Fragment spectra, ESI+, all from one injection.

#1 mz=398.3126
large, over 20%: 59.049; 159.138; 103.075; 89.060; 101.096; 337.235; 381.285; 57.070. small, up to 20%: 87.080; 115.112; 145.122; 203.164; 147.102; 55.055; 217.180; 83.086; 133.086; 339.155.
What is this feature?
C19H44NO7+; most likely C19H40O7 as [M+NH4]+. No structure assigned. Class: Organooxygen compounds. Estimated probability 0.97. Eluted at 319 s.
Chance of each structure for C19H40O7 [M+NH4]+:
  CCCCOCCOCCOCCOCCOCCOCCOCCC (0.11)
  other (0.89)
Peak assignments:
  55.055 C4H7+
  57.070 C4H9+
  59.049 C3H7O+
  83.086 C6H11+
  87.080 C5H11O+
  89.060 C4H9O2+
  101.096 C6H13O+
  103.075 C5H11O2+
  115.112 C7H15O+
  133.086 C6H13O3+
  145.122 C8H17O2+
  147.102 C7H15O3+
  159.138 C9H19O2+
  203.164 C11H23O3+
  217.180 C12H25O3+
  381.285 C19H41O7+ (NH3 lost)

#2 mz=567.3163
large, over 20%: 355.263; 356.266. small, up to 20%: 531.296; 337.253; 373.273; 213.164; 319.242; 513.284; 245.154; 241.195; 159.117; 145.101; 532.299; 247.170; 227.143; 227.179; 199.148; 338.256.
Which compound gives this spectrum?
Cholic acid glucuronide, C30H48O11, [M+H-H2O]+, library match (level 2). SMILES CC(CCC(=O)O)C1CCC2C3C(O)CC4CC(OC5OC(C(=O)O)C(O)C(O)C5O)CCC4(C)C3CC(O)C12C Regioisomers cannot be ruled out by MS2. Class: Lipids and lipid-like molecules / Steroids and steroid derivatives. Eluted at 305 s.
Peak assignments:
  145.101 C11H13+
  159.117 C12H15+
  199.148 C15H19+
  213.164 C16H21+
  227.143 C16H19O+
  227.179 C17H23+
  241.195 C18H25+
  245.154 C16H21O2+
  247.170 C16H23O2+
  337.253 C24H33O+
  355.263 C24H35O2+
  373.273 C24H37O3+
  513.284 C30H41O7+ (3 H2O lost)
  531.296 C30H43O8+ (2 H2O lost)

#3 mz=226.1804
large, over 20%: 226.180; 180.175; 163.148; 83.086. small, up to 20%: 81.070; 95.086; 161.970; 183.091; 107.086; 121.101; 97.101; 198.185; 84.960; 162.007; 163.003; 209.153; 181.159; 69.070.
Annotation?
The ion is C13H24NO2+. Estimated probability 1.00. Eluted at 295 s.
Peak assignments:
  69.070 C5H9+
  81.070 C6H9+
  83.086 C6H11+
  95.086 C7H11+
  97.101 C7H13+
  107.086 C8H11+
  121.101 C9H13+
  163.148 C12H19+ (CH5NO2 lost)
  180.175 C12H22N+ (CH2O2 lost)
  181.159 C12H21O+ (CH3NO lost)
  198.185 C12H24NO+ (CO lost)
  209.153 C13H21O2+ (NH3 lost)
  226.180 C13H24NO2+ precursor

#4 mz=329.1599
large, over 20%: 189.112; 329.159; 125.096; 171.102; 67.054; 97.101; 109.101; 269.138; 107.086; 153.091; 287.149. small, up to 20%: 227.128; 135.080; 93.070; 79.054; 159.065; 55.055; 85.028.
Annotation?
The ion is C16H25O7+. Another ion of the same compound would help confirm this. Estimated probability 0.94. Eluted at 310 s.
Peak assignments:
  55.055 C4H7+
  67.054 C5H7+
  79.054 C6H7+
  85.028 C4H5O2+
  93.070 C7H9+
  97.101 C7H13+
  107.086 C8H11+
  109.101 C8H13+
  125.096 C8H13O+
  135.080 C9H11O+
  153.091 C9H13O2+
  159.065 C7H11O4+
  171.102 C9H15O3+
  189.112 C9H17O4+
  227.128 C12H19O4+
  269.138 C14H21O5+ (C2H4O2 lost)
  287.149 C14H23O6+ (C2H2O lost)
  329.159 C16H25O7+ precursor

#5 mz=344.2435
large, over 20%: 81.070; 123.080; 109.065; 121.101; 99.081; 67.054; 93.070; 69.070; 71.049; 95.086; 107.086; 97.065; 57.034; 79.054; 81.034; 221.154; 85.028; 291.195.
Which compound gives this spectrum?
The ion is C18H34NO5+. Estimated probability 1.00. Eluted at 322 s.
Peak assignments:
  57.034 C3H5O+
  67.054 C5H7+
  69.070 C5H9+
  71.049 C4H7O+
  79.054 C6H7+
  81.034 C5H5O+
  81.070 C6H9+
  85.028 C4H5O2+
  93.070 C7H9+
  95.086 C7H11+
  97.065 C6H9O+
  99.081 C6H11O+
  107.086 C8H11+
  109.065 C7H9O+
  121.101 C9H13+
  123.080 C8H11O+
  291.195 C18H27O3+ (2 H2O + NH3 lost)

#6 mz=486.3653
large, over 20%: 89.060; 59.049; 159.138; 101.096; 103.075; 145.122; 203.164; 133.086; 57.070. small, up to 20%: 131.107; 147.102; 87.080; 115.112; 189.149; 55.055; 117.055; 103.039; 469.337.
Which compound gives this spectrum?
C23H52NO9+; most likely C23H48O9 as [M+NH4]+. No structure assigned. Class: Organooxygen compounds. Estimated probability 0.97. Eluted at 321 s.
Peak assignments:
  55.055 C4H7+
  57.070 C4H9+
  59.049 C3H7O+
  87.080 C5H11O+
  89.060 C4H9O2+
  101.096 C6H13O+
  103.039 C4H7O3+
  103.075 C5H11O2+
  115.112 C7H15O+
  117.055 C5H9O3+
  131.107 C7H15O2+
  133.086 C6H13O3+
  145.122 C8H17O2+
  147.102 C7H15O3+
  159.138 C9H19O2+
  189.149 C10H21O3+
  203.164 C11H23O3+
  469.337 C23H49O9+ (NH3 lost)

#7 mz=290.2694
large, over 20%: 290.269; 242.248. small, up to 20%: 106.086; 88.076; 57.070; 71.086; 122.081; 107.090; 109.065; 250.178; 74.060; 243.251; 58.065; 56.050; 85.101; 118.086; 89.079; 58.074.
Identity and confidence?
The ion is C16H36NO3+. Estimated probability 0.96. Eluted at 320 s.
Chance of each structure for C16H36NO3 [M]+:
  dodecyl-hydroxy-bis(2-hydroxyethyl)azanium, CCCCCCCCCCCC[N+](O)(CCO)CCO (0.12)
  other (0.88)
Peak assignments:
  56.050 C3H6N+
  57.070 C4H9+
  58.065 C3H8N+
  71.086 C5H11+
  74.060 C3H8NO+
  85.101 C6H13+
  88.076 C4H10NO+
  106.086 C4H12NO2+
  109.065 C7H9O+
  118.086 C5H12NO2+
  122.081 C4H12NO3+
  242.248 C15H32NO+ (CH4O2 lost)
  290.269 C16H36NO3+ precursor

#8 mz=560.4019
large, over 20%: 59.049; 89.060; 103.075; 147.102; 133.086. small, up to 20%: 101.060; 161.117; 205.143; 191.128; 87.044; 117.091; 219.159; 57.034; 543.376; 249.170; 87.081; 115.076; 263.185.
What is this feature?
C26H58NO11+; most likely C26H54O11 as [M+NH4]+. No structure assigned. Class: Organooxygen compounds. Estimated probability 0.96. Eluted at 279 s.
Peak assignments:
  57.034 C3H5O+
  59.049 C3H7O+
  87.044 C4H7O2+
  89.060 C4H9O2+
  101.060 C5H9O2+
  103.075 C5H11O2+
  117.091 C6H13O2+
  133.086 C6H13O3+
  147.102 C7H15O3+
  161.117 C8H17O3+
  191.128 C9H19O4+
  205.143 C10H21O4+
  219.159 C11H23O4+
  543.376 C26H55O11+ (NH3 lost)

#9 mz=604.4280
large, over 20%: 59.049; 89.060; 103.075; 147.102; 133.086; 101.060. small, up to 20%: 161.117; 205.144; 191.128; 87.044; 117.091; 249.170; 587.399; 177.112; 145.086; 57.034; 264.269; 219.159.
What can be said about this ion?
C28H62NO12+; most likely C28H58O12 as [M+NH4]+. No structure assigned. Estimated probability 0.94. Eluted at 280 s.
Peak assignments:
  57.034 C3H5O+
  59.049 C3H7O+
  87.044 C4H7O2+
  89.060 C4H9O2+
  101.060 C5H9O2+
  103.075 C5H11O2+
  117.091 C6H13O2+
  133.086 C6H13O3+
  145.086 C7H13O3+
  147.102 C7H15O3+
  161.117 C8H17O3+
  177.112 C8H17O4+
  191.128 C9H19O4+
  205.144 C10H21O4+
  219.159 C11H23O4+
  249.170 C12H25O5+
  264.269 C18H34N+
  587.399 C28H59O12+ (NH3 lost)

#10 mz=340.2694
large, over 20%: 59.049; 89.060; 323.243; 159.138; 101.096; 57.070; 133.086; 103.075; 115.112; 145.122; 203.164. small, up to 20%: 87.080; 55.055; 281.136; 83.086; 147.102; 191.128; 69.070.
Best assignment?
C16H38NO6+; most likely C16H34O6 as [M+NH4]+. No structure assigned. Class: Organooxygen compounds. Estimated probability 0.98. Eluted at 294 s.
Peak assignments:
  55.055 C4H7+
  57.070 C4H9+
  59.049 C3H7O+
  69.070 C5H9+
  83.086 C6H11+
  87.080 C5H11O+
  89.060 C4H9O2+
  101.096 C6H13O+
  103.075 C5H11O2+
  115.112 C7H15O+
  133.086 C6H13O3+
  145.122 C8H17O2+
  147.102 C7H15O3+
  159.138 C9H19O2+
  323.243 C16H35O6+ (NH3 lost)

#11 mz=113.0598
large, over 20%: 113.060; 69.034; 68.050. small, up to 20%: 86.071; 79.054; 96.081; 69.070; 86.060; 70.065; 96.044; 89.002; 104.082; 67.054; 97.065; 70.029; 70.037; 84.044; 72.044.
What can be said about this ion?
The ion is C6H9O2+. Estimated probability 0.99. Eluted at 296 s.
Chance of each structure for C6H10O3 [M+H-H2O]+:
  (Hydroxyethyl)methacrylate, C=C(C)C(=O)OCCO (0.27)
  2-hydroxyethyl but-2-enoate, CC=CC(=O)OCCO (0.04)
  other (0.69)
Peak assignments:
  67.054 C5H7+ (CH2O2 lost)
  69.034 C4H5O+ (C2H4O lost)
  69.070 C5H9+ (CO2 lost)
  113.060 C6H9O2+ precursor

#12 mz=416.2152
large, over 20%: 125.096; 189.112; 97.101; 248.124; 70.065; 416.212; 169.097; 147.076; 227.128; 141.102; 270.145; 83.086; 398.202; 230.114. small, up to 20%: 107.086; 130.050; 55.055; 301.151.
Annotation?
C17H30N5O7+; most likely C17H29N5O7 as [M+H]+. No structure assigned. Class: Polypeptides. Estimated probability 0.96. Eluted at 311 s.
Chance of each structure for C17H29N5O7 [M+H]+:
  CC(NC(=O)C1CCCN1)C(=O)NC(C(=O)NC(CCC(N)=O)C(=O)O)C(C)O (in silico) (0.19)
  other (0.81)
Peak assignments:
  55.055 C4H7+
  70.065 C4H8N+
  83.086 C6H11+
  97.101 C7H13+
  107.086 C8H11+
  125.096 C8H13O+
  130.050 C5H8NO3+
  141.102 C7H13N2O+
  147.076 C5H11N2O3+
  169.097 C8H13N2O2+
  189.112 C9H17O4+
  227.128 C12H19O4+
  230.114 C9H16N3O4+
  248.124 C9H18N3O5+
  270.145 C12H20N3O4+
  301.151 C12H21N4O5+
  398.202 C17H28N5O6+ (H2O lost)
  416.212 C17H30N5O7+ precursor

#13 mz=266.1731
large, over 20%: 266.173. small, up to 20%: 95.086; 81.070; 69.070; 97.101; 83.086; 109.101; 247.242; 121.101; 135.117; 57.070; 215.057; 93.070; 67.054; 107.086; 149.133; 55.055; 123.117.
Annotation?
C13H25NNaO3+; most likely C13H25NO3 as [M+Na]+. No structure assigned. Class: Fatty Acyls. Another ion of the same compound would help confirm this. Estimated probability 0.92. Eluted at 295 s.
Peak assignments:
  55.055 C4H7+
  57.070 C4H9+
  67.054 C5H7+
  69.070 C5H9+
  81.070 C6H9+
  83.086 C6H11+
  93.070 C7H9+
  95.086 C7H11+
  97.101 C7H13+
  107.086 C8H11+
  109.101 C8H13+
  121.101 C9H13+
  123.117 C9H15+
  135.117 C10H15+
  149.133 C11H17+
  266.173 C13H25NNaO3+ precursor

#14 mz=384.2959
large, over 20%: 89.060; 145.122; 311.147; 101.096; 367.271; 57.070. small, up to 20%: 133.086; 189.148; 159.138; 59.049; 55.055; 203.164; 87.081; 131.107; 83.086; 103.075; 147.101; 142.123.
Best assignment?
C18H42NO7+; most likely C18H38O7 as [M+NH4]+. No structure assigned. Estimated probability 0.92. Eluted at 295 s.
Chance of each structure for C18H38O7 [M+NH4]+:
  CCCCOCCOCCOCCOCCOCCOCCOCC (0.20)
  other (0.80)
Peak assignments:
  55.055 C4H7+
  57.070 C4H9+
  59.049 C3H7O+
  83.086 C6H11+
  87.081 C5H11O+
  89.060 C4H9O2+
  101.096 C6H13O+
  103.075 C5H11O2+
  131.107 C7H15O2+
  133.086 C6H13O3+
  145.122 C8H17O2+
  147.101 C7H15O3+
  159.138 C9H19O2+
  189.148 C10H21O3+
  203.164 C11H23O3+

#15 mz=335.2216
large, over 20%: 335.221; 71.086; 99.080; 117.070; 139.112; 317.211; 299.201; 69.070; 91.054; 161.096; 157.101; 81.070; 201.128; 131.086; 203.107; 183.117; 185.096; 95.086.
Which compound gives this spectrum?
The ion is C20H31O4+. Estimated probability 1.00. Eluted at 303 s.
Chance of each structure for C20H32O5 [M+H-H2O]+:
  15-keto-PGF2alpha (LMFA03010026), CCCCCC(=O)C=CC1C(O)CC(O)C1CC=CCCCC(=O)O (0.21)
  other (0.79)
Peak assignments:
  69.070 C5H9+
  71.086 C5H11+
  81.070 C6H9+
  91.054 C7H7+
  95.086 C7H11+
  99.080 C6H11O+
  117.070 C9H9+
  131.086 C10H11+
  139.112 C9H15O+
  157.101 C12H13+
  161.096 C11H13O+
  183.117 C14H15+
  201.128 C14H17O+
  203.107 C13H15O2+
  299.201 C20H27O2+ (2 H2O lost)
  317.211 C20H29O3+ (H2O lost)
  335.221 C20H31O4+ precursor

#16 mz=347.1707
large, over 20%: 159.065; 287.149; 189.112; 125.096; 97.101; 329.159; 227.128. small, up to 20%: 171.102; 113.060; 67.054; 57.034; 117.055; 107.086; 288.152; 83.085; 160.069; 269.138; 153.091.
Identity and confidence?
The ion is C16H27O8+. Estimated probability 0.97. Eluted at 309 s.
Peak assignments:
  57.034 C3H5O+
  67.054 C5H7+
  83.085 C6H11+
  97.101 C7H13+
  107.086 C8H11+
  113.060 C6H9O2+
  117.055 C5H9O3+
  125.096 C8H13O+
  153.091 C9H13O2+
  159.065 C7H11O4+
  171.102 C9H15O3+
  189.112 C9H17O4+
  227.128 C12H19O4+
  269.138 C14H21O5+ (C2H6O3 lost)
  287.149 C14H23O6+ (C2H4O2 lost)
  329.159 C16H25O7+ (H2O lost)

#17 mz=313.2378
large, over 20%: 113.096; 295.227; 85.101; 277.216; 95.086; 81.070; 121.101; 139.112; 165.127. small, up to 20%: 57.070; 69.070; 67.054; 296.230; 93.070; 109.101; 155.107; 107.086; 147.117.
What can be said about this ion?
The ion is C18H33O4+. Estimated probability 0.99. Eluted at 317 s.
Chance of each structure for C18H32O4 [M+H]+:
  10,12-dioxooctadecanoic acid, CCCCCCC(=O)CC(=O)CCCCCCCCC(=O)O (0.13)
  other (0.87)
Peak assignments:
  57.070 C4H9+
  67.054 C5H7+
  69.070 C5H9+
  81.070 C6H9+
  85.101 C6H13+
  93.070 C7H9+
  95.086 C7H11+
  107.086 C8H11+
  109.101 C8H13+
  113.096 C7H13O+
  121.101 C9H13+
  139.112 C9H15O+
  147.117 C11H15+
  155.107 C9H15O2+
  165.127 C11H17O+
  277.216 C18H29O2+ (2 H2O lost)
  295.227 C18H31O3+ (H2O lost)

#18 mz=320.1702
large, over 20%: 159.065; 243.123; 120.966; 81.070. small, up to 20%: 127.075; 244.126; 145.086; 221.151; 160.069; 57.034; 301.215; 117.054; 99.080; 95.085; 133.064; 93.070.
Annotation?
C14H26NO7+; most likely C14H22O7 as [M+NH4]+. No structure assigned. Estimated probability 0.97. Eluted at 288 s.
Peak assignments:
  57.034 C3H5O+
  81.070 C6H9+
  127.075 C7H11O2+
  145.086 C7H13O3+
  159.065 C7H11O4+
  243.123 C12H19O5+ (C2H7NO2 lost)

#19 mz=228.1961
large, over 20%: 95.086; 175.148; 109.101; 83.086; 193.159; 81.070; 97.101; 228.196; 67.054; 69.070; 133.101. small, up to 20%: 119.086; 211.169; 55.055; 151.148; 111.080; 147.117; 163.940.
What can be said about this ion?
The ion is C13H26NO2+. Class: Fatty Acyls. Estimated probability 1.00. Eluted at 322 s.
Peak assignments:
  55.055 C4H7+
  67.054 C5H7+
  69.070 C5H9+
  81.070 C6H9+
  83.086 C6H11+
  95.086 C7H11+
  97.101 C7H13+
  109.101 C8H13+
  111.080 C7H11O+
  119.086 C9H11+
  133.101 C10H13+ (C3H13NO2 lost)
  147.117 C11H15+ (C2H11NO2 lost)
  151.148 C11H19+ (C2H7NO2 lost)
  175.148 C13H19+ (2 H2O + NH3 lost)
  193.159 C13H21O+ (H2O + NH3 lost)
  211.169 C13H23O2+ (NH3 lost)
  228.196 C13H26NO2+ precursor

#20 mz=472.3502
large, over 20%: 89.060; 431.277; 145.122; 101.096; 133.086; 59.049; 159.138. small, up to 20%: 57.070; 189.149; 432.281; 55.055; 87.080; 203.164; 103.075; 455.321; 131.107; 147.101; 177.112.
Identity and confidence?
C22H50NO9+; most likely C22H46O9 as [M+NH4]+. No structure assigned. Estimated probability 0.92. Eluted at 302 s.
Peak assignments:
  55.055 C4H7+
  57.070 C4H9+
  59.049 C3H7O+
  87.080 C5H11O+
  89.060 C4H9O2+
  101.096 C6H13O+
  103.075 C5H11O2+
  131.107 C7H15O2+
  133.086 C6H13O3+
  145.122 C8H17O2+
  147.101 C7H15O3+
  159.138 C9H19O2+
  177.112 C8H17O4+
  189.149 C10H21O3+
  203.164 C11H23O3+
  455.321 C22H47O9+ (NH3 lost)

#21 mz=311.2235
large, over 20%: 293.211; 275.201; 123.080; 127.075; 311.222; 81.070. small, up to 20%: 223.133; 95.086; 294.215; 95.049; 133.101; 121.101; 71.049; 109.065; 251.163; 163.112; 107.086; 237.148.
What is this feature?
The ion is C18H31O4+. Estimated probability 1.00. Eluted at 312 s.
Peak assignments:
  71.049 C4H7O+
  81.070 C6H9+
  95.049 C6H7O+
  95.086 C7H11+
  107.086 C8H11+
  109.065 C7H9O+
  121.101 C9H13+
  123.080 C8H11O+
  127.075 C7H11O2+
  133.101 C10H13+
  163.112 C11H15O+
  223.133 C13H19O3+ (C5H12O lost)
  237.148 C14H21O3+ (C4H10O lost)
  251.163 C15H23O3+ (C3H8O lost)
  275.201 C18H27O2+ (2 H2O lost)
  293.211 C18H29O3+ (H2O lost)
  311.222 C18H31O4+ precursor

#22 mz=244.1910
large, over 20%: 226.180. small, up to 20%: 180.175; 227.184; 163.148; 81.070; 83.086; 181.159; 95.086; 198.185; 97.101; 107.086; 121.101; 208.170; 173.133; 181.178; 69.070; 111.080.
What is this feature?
C13H26NO3+; most likely C13H25NO3 as [M+H]+. No structure assigned. Class: Fatty Acyls. Estimated probability 0.98. Eluted at 294 s.
Chance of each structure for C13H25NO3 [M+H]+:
  13-amino-13-oxotridecanoic acid, NC(=O)CCCCCCCCCCCC(=O)O (in silico) (0.21)
  other (0.79)
Peak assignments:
  81.070 C6H9+
  83.086 C6H11+
  95.086 C7H11+
  97.101 C7H13+
  107.086 C8H11+
  163.148 C12H19+ (CH7NO3 lost)
  180.175 C12H22N+ (CH2O2 + H2O lost)
  181.159 C12H21O+ (CH5NO2 lost)
  198.185 C12H24NO+ (CH2O2 lost)
  226.180 C13H24NO2+ (H2O lost)

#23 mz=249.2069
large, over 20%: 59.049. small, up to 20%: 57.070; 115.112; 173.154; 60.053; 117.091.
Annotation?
C13H29O4+; most likely C13H28O4 as [M+H]+. No structure assigned. Class: Organooxygen compounds. Estimated probability 0.99. Eluted at 316 s.
Chance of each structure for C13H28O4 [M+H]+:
  Tri(propylene glycol) butyl ether, CCCCOCC(C)OCC(C)OCC(C)O (0.11)
  2-[2-(2-butoxypropoxy)propoxy]propan-1-ol, CCCCOC(C)COC(C)COC(C)CO (0.04)
  3-[3-(3-butoxypropoxy)propoxy]propan-1-ol, CCCCOCCCOCCCOCCCO (0.03)
  other (0.82)
Peak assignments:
  57.070 C4H9+
  59.049 C3H7O+
  115.112 C7H15O+

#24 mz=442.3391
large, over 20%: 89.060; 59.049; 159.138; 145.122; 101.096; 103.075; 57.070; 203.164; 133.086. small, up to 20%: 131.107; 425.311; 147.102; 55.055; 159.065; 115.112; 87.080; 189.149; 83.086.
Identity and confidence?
C21H48NO8+; most likely C21H44O8 as [M+NH4]+. No structure assigned. Class: Organooxygen compounds. Estimated probability 0.95. Eluted at 319 s.
Chance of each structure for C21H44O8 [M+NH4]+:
  CCCCOCCOCCOCCOCCOCCOCCOCCOCCC (in silico) (0.07)
  CCCCOCCOCCOCCOCCOCCOCCOCCOC(C)C (0.05)
  other (0.88)
Peak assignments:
  55.055 C4H7+
  57.070 C4H9+
  59.049 C3H7O+
  83.086 C6H11+
  87.080 C5H11O+
  89.060 C4H9O2+
  101.096 C6H13O+
  103.075 C5H11O2+
  115.112 C7H15O+
  131.107 C7H15O2+
  133.086 C6H13O3+
  145.122 C8H17O2+
  147.102 C7H15O3+
  159.065 C7H11O4+
  159.138 C9H19O2+
  189.149 C10H21O3+
  203.164 C11H23O3+
  425.311 C21H45O8+ (NH3 lost)

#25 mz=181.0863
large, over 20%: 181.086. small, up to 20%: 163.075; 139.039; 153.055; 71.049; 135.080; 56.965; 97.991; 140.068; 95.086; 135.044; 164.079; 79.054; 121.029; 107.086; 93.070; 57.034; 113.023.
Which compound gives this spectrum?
The ion is C10H13O3+. Estimated probability 1.00. Eluted at 297 s.
Peak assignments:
  57.034 C3H5O+
  71.049 C4H7O+
  79.054 C6H7+
  93.070 C7H9+ (C3H4O3 lost)
  95.086 C7H11+ (C3H2O3 lost)
  107.086 C8H11+ (C2H2O3 lost)
  113.023 C5H5O3+ (C5H8 lost)
  121.029 C7H5O2+ (C3H8O lost)
  135.044 C8H7O2+ (C2H6O lost)
  135.080 C9H11O+ (CH2O2 lost)
  139.039 C7H7O3+ (C3H6 lost)
  153.055 C8H9O3+ (C2H4 lost)
  163.075 C10H11O2+ (H2O lost)
  181.086 C10H13O3+ precursor

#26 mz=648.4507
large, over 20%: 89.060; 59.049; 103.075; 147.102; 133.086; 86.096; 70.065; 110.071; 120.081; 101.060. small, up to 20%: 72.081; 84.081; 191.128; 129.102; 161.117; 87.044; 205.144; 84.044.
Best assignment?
The ion is C30H66NO13+. Class: Organooxygen compounds. Estimated probability 0.93. Eluted at 282 s.
Peak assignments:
  59.049 C3H7O+
  87.044 C4H7O2+
  89.060 C4H9O2+
  101.060 C5H9O2+
  103.075 C5H11O2+
  133.086 C6H13O3+
  147.102 C7H15O3+
  161.117 C8H17O3+
  191.128 C9H19O4+
  205.144 C10H21O4+

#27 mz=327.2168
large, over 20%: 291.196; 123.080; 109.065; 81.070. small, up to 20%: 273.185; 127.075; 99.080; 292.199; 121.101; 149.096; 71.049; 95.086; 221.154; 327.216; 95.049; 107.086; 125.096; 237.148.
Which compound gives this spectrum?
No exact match. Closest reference: FA 18:2;O3 ([M+H-H2O]+ 311.2217), shifted by +15.9949 (+O). (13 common, 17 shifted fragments) Ion formula C18H31O5+. Treat the relationship as a lead only. Eluted at 322 s.
Peak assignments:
  71.049 C4H7O+
  81.070 C6H9+
  95.049 C6H7O+
  95.086 C7H11+
  99.080 C6H11O+
  107.086 C8H11+
  109.065 C7H9O+
  121.101 C9H13+
  123.080 C8H11O+
  125.096 C8H13O+
  127.075 C7H11O2+
  149.096 C10H13O+
  273.185 C18H25O2+ (3 H2O lost)
  291.196 C18H27O3+ (2 H2O lost)
  327.216 C18H31O5+ precursor

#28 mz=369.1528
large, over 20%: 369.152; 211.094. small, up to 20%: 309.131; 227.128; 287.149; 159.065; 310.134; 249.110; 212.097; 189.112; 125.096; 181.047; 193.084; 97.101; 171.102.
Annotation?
C16H26NaO8+; most likely C16H26O8 as [M+Na]+. No structure assigned. Estimated probability 0.99. Eluted at 310 s.
Peak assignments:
  97.101 C7H13+
  125.096 C8H13O+
  159.065 C7H11O4+
  181.047 C7H10NaO4+
  189.112 C9H17O4+
  193.084 C9H14NaO3+
  211.094 C9H16NaO4+
  227.128 C12H19O4+
  249.110 C12H18NaO4+
  287.149 C14H23O6+ (C2H3NaO2 lost)
  309.131 C14H22NaO6+ (C2H4O2 lost)
  369.152 C16H26NaO8+ precursor

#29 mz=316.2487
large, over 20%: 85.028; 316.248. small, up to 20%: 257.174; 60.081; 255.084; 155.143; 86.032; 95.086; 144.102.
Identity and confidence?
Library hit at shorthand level: CAR 10:0 | C17H33NO4 | [M+H]+. (acylcarnitine). Eluted at 299 s.
Peak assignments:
  60.081 C3H10N+
  85.028 C4H5O2+
  95.086 C7H11+
  144.102 C7H14NO2+
  155.143 C10H19O+
  257.174 C14H25O4+ (C3H9N lost)
  316.248 C17H34NO4+ precursor

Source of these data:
Source: Baboon
Mass spectrometer: Q Exactive
Study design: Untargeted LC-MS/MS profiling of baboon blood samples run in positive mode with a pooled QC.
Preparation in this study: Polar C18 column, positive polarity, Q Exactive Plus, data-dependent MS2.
Run details: material: blood; method: Polar C18, positive polarity, Q Exactive Plus, ddMS2
Dataset: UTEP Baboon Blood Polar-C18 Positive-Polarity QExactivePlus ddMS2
